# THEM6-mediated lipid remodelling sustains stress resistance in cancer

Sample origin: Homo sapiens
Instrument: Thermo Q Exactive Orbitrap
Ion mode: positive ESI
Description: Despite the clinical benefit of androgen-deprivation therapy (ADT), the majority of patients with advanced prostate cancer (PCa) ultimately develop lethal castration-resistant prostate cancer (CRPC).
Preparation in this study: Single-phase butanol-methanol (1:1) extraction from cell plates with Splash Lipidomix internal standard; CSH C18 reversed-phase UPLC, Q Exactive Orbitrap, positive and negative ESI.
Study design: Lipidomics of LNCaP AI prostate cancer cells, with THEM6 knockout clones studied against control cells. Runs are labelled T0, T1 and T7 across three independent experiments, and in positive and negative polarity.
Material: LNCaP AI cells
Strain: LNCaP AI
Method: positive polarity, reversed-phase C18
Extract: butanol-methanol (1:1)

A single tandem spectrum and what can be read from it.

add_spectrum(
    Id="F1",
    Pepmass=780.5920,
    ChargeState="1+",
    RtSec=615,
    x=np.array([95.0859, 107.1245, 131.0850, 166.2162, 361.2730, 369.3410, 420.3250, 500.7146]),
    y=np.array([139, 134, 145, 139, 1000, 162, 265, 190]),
    assignment=["C7H11+", "", "C10H11+", "", "C23H37O3+", "C26H43N+•", "", ""]
)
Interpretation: Likely formula C45H82NO7P ([M+H]+, ion C45H83NO7P+). Likely class: Glycerophospholipids.
